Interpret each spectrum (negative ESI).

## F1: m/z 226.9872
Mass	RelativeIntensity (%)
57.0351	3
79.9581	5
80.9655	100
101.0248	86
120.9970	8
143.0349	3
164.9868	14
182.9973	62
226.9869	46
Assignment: Ion C5H7O8S-, likely [M-H]- of C5H8O8S; structure open. RT 37 s. CE 30.
Annotated peaks: 80.9655 HO3S-; 101.0248 C4H5O3-; 120.9970 C3H5O3S-; 164.9868 C4H5O5S-; 182.9973 C4H7O6S-; 226.9869 precursor
Chance of each structure for C5H8O8S [M-H]-: O=C(O)CC(CO)(C(=O)O)S(=O)(=O)O (in silico) 17%; 2-hydroxy-2-sulfopentanedioic acid, O=C(O)CCC(O)(C(=O)O)S(=O)(=O)O 4%; O=C(O)C(CO)(CS(=O)(=O)O)C(=O)O (in silico) 4%; other 75%

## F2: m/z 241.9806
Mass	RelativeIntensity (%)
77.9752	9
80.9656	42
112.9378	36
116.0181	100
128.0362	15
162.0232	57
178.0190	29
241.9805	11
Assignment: Ion C5H8NO6S2-, likely [M-H]- of C5H9NO6S2; structure open. Likely class: Carboxylic acids and derivatives. RT 41 s. CE 30.
Annotated peaks: 80.9656 HO3S-; 112.9378 HO3S2-; 116.0181 C4H6NOS-; 128.0362 C5H6NO3-; 162.0232 C5H8NO3S-; 178.0190 C5H8NO4S-; 241.9805 precursor
Chance of each structure for C5H9NO6S2 [M-H]-: CC(=O)NC(CSS(=O)(=O)O)C(=O)O (in silico) 22%; other 78%

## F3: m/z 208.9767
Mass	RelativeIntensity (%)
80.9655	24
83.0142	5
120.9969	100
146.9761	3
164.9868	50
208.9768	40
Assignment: Ion C5H5O7S-, likely [M-H]- of C5H6O7S; structure open. RT 41 s. CE 30.
Annotated peaks: 80.9655 HO3S-; 83.0142 C4H3O2-; 120.9969 C3H5O3S-; 164.9868 C4H5O5S-; 208.9768 precursor
Chance of each structure for C5H6O7S [M-H]-: 2-(sulfomethyl)but-2-enedioic acid, O=C(O)C=C(CS(=O)(=O)O)C(=O)O 20%; O=C(O)C=C(CC(=O)O)S(=O)(=O)O (in silico) 6%; other 74%

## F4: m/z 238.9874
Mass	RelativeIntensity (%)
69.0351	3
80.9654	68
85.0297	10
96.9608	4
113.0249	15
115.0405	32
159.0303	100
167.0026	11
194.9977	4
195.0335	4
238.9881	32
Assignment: Ion C6H7O8S-, likely [M-H]- of C6H8O8S; structure open. RT 37 s. CE 30.
Annotated peaks: 80.9654 HO3S-; 85.0297 C4H5O2-; 113.0249 C5H5O3-; 115.0405 C5H7O3-; 159.0303 C6H7O5-; 167.0026 C4H7O5S-; 238.9881 precursor
Chance of each structure for C6H8O8S [M-H]-: 4-hydroxy-3-sulfooxy-3,4-dihydro-2H-pyran-6-carboxylic acid, O=C(O)C1=CC(O)C(OS(=O)(=O)O)CO1 28%; O=C1C2OC(OCC2O)C1OS(=O)(=O)O (in silico) 3%; O=C(O)C1=CCC(OS(=O)(=O)O)C(O)O1 (in silico) 3%; other 66%

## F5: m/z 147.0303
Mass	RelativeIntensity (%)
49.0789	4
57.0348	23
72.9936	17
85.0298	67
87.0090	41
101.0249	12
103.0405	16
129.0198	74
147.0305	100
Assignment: The ion is C5H7O5-. Likely class: Fatty Acyls. RT 40 s. CE 30.
Annotated peaks: 57.0348 C3H5O-; 72.9936 C2HO3-; 85.0298 C4H5O2-; 87.0090 C3H3O3-; 101.0249 C4H5O3-; 103.0405 C4H7O3-; 129.0198 C5H5O4-; 147.0305 precursor

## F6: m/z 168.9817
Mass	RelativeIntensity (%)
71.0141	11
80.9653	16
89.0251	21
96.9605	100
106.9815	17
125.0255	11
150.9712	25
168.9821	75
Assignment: Ion C3H5O6S-, likely [M-H]- of C3H6O6S; structure open. Likely class: Organic sulfuric acids and derivatives. RT 41 s. CE 30.
Annotated peaks: 71.0141 C3H3O2-; 80.9653 HO3S-; 89.0251 C3H5O3-; 96.9605 HO4S-; 106.9815 C2H3O3S-; 150.9712 C3H3O5S-; 168.9821 precursor
Chance of each structure for C3H6O6S [M-H]-: 2-O-sulfolactic acid, CC(OS(=O)(=O)O)C(=O)O 34%; Glycerone sulfate, O=C(CO)COS(=O)(=O)O 4%; (1-hydroxy-3-oxopropan-2-yl) hydrogen sulfate, O=CC(CO)OS(=O)(=O)O 4%; other 58%

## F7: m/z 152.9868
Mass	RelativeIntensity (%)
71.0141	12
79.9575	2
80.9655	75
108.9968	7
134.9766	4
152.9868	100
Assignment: The ion is C3H5O5S-. Likely class: Organic sulfonic acids and derivatives. RT 41 s. CE 30.
Annotated peaks: 71.0141 C3H3O2-; 80.9655 HO3S-; 108.9968 C2H5O3S-; 134.9766 C3H3O4S-; 152.9868 precursor

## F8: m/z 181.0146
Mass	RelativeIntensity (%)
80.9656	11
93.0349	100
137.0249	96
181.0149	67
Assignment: Ion C8H5O5-, likely [M-H]- of C8H6O5; structure open. RT 41 s. CE 30.
Annotated peaks: 93.0349 C6H5O-; 137.0249 C7H5O3-; 181.0149 precursor
Chance of each structure for C8H6O5 [M-H]-: 2-hydroxyisophthalic acid, O=C(O)c1cccc(C(=O)O)c1O 35%; 3-Hydroxyphthalic acid, O=C(O)c1cccc(O)c1C(=O)O 15%; 4-Hydroxyisophthalic acid, O=C(O)c1ccc(O)c(C(=O)O)c1 10%; other 40%

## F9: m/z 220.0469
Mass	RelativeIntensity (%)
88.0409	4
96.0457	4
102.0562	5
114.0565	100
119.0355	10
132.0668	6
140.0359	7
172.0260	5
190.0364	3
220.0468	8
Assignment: Tentative composition C7H10NO7-. Likely class: Carboxylic acids and derivatives. RT 40 s. CE 30.
Annotated peaks: 102.0562 C4H8NO2-; 114.0565 C5H8NO2-; 119.0355 C4H7O4-; 132.0668 C5H10NO3-; 140.0359 C6H6NO3-; 172.0260 C6H6NO5-; 220.0468 precursor

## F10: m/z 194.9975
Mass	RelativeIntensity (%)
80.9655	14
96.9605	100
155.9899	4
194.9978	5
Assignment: The ion is C5H7O6S-. RT 40 s. CE 30.
Annotated peaks: 80.9655 HO3S-; 96.9605 HO4S-; 194.9978 precursor
Chance of each structure for C5H8O6S [M-H]-: 2-[(sulfooxy)methyl]but-2-enoic acid, CC=C(COS(=O)(=O)O)C(=O)O 17%; 3-methyl-4-(sulfooxy)but-2-enoic acid, CC(=CC(=O)O)COS(=O)(=O)O 7%; other 76%

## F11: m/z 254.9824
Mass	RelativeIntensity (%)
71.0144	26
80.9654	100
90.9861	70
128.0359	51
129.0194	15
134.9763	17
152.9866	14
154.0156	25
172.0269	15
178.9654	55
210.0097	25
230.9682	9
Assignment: The ion is C6H7O9S-. RT 38 s. CE 30.
Annotated peaks: 71.0144 C3H3O2-; 80.9654 HO3S-; 90.9861 C2H3O2S-; 129.0194 C5H5O4-; 134.9763 C3H3O4S-; 152.9866 C3H5O5S-; 178.9654 C4H3O6S-

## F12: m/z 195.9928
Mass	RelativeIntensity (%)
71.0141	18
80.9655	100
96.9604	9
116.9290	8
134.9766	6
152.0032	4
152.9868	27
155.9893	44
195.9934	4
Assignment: Ion C4H6NO6S-, likely [M-H]- of C4H7NO6S; structure open. RT 40 s. CE 30.
Annotated peaks: 71.0141 C3H3O2-; 80.9655 HO3S-; 96.9604 HO4S-; 134.9766 C3H3O4S-; 152.9868 C3H5O5S-; 195.9934 precursor
Chance of each structure for C4H7NO6S [M-H]-: 4-amino-4-oxo-2-sulfobutanoic acid, NC(=O)CC(C(=O)O)S(=O)(=O)O 28%; 4-amino-4-oxo-3-sulfobutanoic acid, NC(=O)C(CC(=O)O)S(=O)(=O)O 13%; 3-amino-4-oxo-4-sulfobutanoic acid, NC(CC(=O)O)C(=O)S(=O)(=O)O 3%; other 56%

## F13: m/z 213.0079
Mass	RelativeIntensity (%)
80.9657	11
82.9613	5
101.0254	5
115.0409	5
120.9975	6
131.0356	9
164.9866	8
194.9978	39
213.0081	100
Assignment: Tentative composition C5H9O7S-. RT 40 s. CE 30.
Annotated peaks: 80.9657 HO3S-; 101.0254 C4H5O3-; 115.0409 C5H7O3-; 120.9975 C3H5O3S-; 131.0356 C5H7O4-; 164.9866 C4H5O5S-; 194.9978 C5H7O6S-; 213.0081 precursor

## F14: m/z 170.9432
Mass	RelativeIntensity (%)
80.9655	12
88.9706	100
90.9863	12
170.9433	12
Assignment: Ion C2H3O5S2-, likely [M-H]- of C2H4O5S2; structure open. RT 40 s. CE 30.
Annotated peaks: 80.9655 HO3S-; 88.9706 C2HO2S-; 90.9863 C2H3O2S-; 170.9433 precursor
Chance of each structure for C2H4O5S2 [M-H]-: 2-sulfosulfanylacetic acid, O=C(O)CSS(=O)(=O)O 14%; O=C(S)C(O)S(=O)(=O)O (in silico) 13%; 2-sulfanyl-2-sulfoacetic acid, O=C(O)C(S)S(=O)(=O)O 7%; other 66%

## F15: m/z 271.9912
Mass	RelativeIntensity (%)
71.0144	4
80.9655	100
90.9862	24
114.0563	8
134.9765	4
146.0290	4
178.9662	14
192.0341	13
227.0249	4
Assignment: Ion C6H10NO7S2-, likely [M-H]- of C6H11NO7S2; structure open. RT 41 s. CE 30.
Annotated peaks: 71.0144 C3H3O2-; 80.9655 HO3S-; 90.9862 C2H3O2S-; 114.0563 C5H8NO2-; 146.0290 C5H8NO2S-; 178.9662 C4H3O6S-; 192.0341 C6H10NO4S-
Chance of each structure for C6H11NO7S2 [M-H]-: 2-amino-3-(1-carboxy-2-sulfoethyl)sulfanylpropanoic acid, NC(CSC(CS(=O)(=O)O)C(=O)O)C(=O)O 12%; other 88%

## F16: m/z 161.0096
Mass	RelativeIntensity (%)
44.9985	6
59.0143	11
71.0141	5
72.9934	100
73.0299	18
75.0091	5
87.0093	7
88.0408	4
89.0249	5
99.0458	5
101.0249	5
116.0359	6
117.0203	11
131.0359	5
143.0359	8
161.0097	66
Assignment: The ion is C5H5O6-. Another ion of the same compound would help confirm this. RT 40 s. CE 30.
Annotated peaks: 44.9985 CHO2-; 59.0143 C2H3O2-; 71.0141 C3H3O2-; 72.9934 C2HO3-; 73.0299 C3H5O2-; 75.0091 C2H3O3-; 87.0093 C3H3O3-; 89.0249 C3H5O3-; 117.0203 C4H5O4-; 161.0097 precursor

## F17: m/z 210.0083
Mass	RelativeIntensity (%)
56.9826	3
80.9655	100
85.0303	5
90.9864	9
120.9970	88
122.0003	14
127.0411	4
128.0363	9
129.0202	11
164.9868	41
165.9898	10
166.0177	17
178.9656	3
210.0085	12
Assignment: Tentative composition C5H8NO6S-. RT 40 s. CE 30.
Annotated peaks: 80.9655 HO3S-; 85.0303 C4H5O2-; 90.9864 C2H3O2S-; 120.9970 C3H5O3S-; 128.0363 C5H6NO3-; 129.0202 C5H5O4-; 164.9868 C4H5O5S-; 166.0177 C4H8NO4S-; 210.0085 precursor

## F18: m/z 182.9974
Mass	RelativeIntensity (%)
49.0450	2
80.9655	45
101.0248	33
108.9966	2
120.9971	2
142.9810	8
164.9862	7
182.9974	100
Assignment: The ion is C4H7O6S-. RT 39 s. CE 30.
Annotated peaks: 80.9655 HO3S-; 101.0248 C4H5O3-; 108.9966 C2H5O3S-; 120.9971 C3H5O3S-; 164.9862 C4H5O5S-; 182.9974 precursor

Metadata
Instrument: Thermo Orbitrap Exploris 120
Sample metadata: treatment: thermophilic isolate inoculated, 55 C for 48 hours; method: negative ion mode; strain: isolate FR1; group: thermophile; material: sterilized milk culture; chromatography: Reversed phase; ACQUITY UPLC HSS T3 (150 x 2.1mm,1.8um)
Project: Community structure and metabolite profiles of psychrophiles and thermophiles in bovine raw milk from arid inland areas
